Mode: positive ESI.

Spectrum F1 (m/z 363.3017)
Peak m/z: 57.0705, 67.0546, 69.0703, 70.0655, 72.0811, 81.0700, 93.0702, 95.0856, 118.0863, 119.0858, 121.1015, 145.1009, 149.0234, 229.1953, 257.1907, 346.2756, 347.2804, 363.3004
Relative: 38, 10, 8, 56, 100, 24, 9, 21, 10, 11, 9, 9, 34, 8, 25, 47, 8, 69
assignment: C4H9+, C5H7+, C5H9+, C4H8N+, C4H10N+, C6H9+, C7H9+, C7H11+, C5H12NO2+, C9H11+, C9H13+, C11H13+, -, C17H25+ (C5H14N2O2 lost), -, C22H36NO2+ (NH3 lost), -, C22H39N2O2+ precursor
What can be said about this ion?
Ion formula probably C22H39N2O2+. RT 4.1 min.

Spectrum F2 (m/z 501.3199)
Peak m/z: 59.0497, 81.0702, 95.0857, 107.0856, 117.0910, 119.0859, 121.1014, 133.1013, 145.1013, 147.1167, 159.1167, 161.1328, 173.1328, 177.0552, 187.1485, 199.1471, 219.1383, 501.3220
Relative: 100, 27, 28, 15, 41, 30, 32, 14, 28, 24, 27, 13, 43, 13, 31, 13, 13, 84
assignment: C3H7O+, C6H9+, C7H11+, C8H11+, C6H13O2+, C9H11+, C9H13+, C10H13+, C11H13+, C11H15+, C12H15+, C12H17+, C13H17+, C10H9O3+, C14H19+, C15H19+, C14H19O2+, C30H45O6+ precursor
What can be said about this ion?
Ion formula C30H45O6+; adduct and structure open. RT 4.1 min.

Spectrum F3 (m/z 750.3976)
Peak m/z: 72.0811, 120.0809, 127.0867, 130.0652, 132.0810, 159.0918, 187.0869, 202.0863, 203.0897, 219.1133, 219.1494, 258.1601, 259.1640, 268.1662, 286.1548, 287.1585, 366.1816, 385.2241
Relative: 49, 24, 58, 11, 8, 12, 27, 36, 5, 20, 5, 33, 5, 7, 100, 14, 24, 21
assignment: C4H10N+, -, C6H11N2O+, C9H8N+, C9H10N+, C10H11N2+, C11H11N2O+, C12H12NO2+, -, C12H15N2O2+, C13H19N2O+, C15H20N3O+, -, C13H22N3O3+, C16H20N3O2+, -, C21H24N3O3+, C21H29N4O3+
Annotation?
Ion formula C42H52N7O6+; adduct and structure open. Likely class: Polypeptides. RT 4.2 min.

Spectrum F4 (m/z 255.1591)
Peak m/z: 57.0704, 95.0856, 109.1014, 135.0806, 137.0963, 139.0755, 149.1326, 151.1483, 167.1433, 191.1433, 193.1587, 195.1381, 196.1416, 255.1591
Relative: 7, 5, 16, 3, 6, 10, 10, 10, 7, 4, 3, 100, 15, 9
assignment: C4H9+ (C10H14O4 lost), C7H11+ (C7H12O4 lost), C8H13+ (C6H10O4 lost), -, C9H13O+ (C5H10O3 lost), C8H11O2+ (C6H12O2 lost), C11H17+ (C3H6O4 lost), C11H19+ (C3H4O4 lost), C11H19O+ (C3H4O3 lost), -, -, C12H19O2+ (C2H4O2 lost), -, C14H23O4+ precursor
Best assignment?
C14H23O4+; most likely C14H22O4 as [M+H]+. No structure assigned. RT 4.2 min.

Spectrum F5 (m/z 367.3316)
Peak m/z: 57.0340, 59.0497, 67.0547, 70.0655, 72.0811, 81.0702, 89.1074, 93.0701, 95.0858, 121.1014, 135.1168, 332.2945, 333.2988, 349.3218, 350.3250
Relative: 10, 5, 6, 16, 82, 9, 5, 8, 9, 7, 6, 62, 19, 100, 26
assignment: C3H5O+, C3H7O+, C5H7+, C4H8N+, C4H10N+, C6H9+, C4H13N2+, C7H9+, C7H11+, C9H13+, C10H15+, C22H38NO+ (H2O + NH3 lost), -, C22H41N2O+ (H2O lost), -
What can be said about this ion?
Ion formula C22H43N2O2+; adduct and structure open. RT 4.2 min.

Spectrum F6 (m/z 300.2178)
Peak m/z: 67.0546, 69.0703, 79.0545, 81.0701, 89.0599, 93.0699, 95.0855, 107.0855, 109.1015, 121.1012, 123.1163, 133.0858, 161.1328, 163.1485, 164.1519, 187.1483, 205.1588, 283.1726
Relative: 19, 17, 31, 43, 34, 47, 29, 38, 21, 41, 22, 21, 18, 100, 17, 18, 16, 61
assignment: C5H7+, C5H9+, C6H7+, C6H9+, -, C7H9+, C7H11+, C8H11+ (C8H19NO4 lost), C8H13+ (C8H17NO4 lost), C9H13+ (C7H17NO4 lost), C9H15+ (C7H15NO4 lost), -, C12H17+ (C4H13NO4 lost), C12H19+ (C4H11NO4 lost), -, C14H19+ (C2H11NO4 lost), C14H21O+ (C2H9NO3 lost), -
Which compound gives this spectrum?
C16H30NO4+; most likely C16H26O4 as [M+NH4]+. No structure assigned. RT 4.2 min.

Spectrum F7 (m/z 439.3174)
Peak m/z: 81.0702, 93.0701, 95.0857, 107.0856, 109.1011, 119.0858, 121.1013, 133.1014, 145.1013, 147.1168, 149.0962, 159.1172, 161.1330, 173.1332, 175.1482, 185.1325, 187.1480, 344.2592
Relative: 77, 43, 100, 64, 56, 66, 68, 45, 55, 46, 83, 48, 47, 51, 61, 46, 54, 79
assignment: C6H9+, C7H9+, C7H11+, C8H11+, C8H13+, C9H11+, C9H13+, C10H13+, C11H13+, C11H15+, C10H13O+, C12H15+, C12H17+, C13H17+, C13H19+, C14H17+, C14H19+, C22H34NO2+ (C2H9NO3 lost)
What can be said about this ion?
Ion formula C24H43N2O5+; adduct and structure open. Another ion of the same compound would help confirm this. RT 4.2 min.

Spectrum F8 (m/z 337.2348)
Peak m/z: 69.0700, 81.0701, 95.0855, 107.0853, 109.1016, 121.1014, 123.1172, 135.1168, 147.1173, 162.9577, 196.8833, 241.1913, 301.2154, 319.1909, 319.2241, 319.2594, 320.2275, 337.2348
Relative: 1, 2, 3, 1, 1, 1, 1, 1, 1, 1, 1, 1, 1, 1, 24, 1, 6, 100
assignment: -, C6H9+, C7H11+, C8H11+, -, -, -, -, -, -, -, -, -, -, C18H32NaO3+ (H2O lost), -, -, C18H34NaO4+ precursor
Annotation?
C18H34NaO4+; most likely C18H34O4 as [M+Na]+. No structure assigned. RT 4.2 min.

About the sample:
Organism: Mus musculus
Mass spectrometer: QExactive
Run details: material: feces; strain: DBA/2J; time: 2 weeks
Data set: Mouse Paroxetine administration
Tags: fecal metabolome, paroxetine, mouse
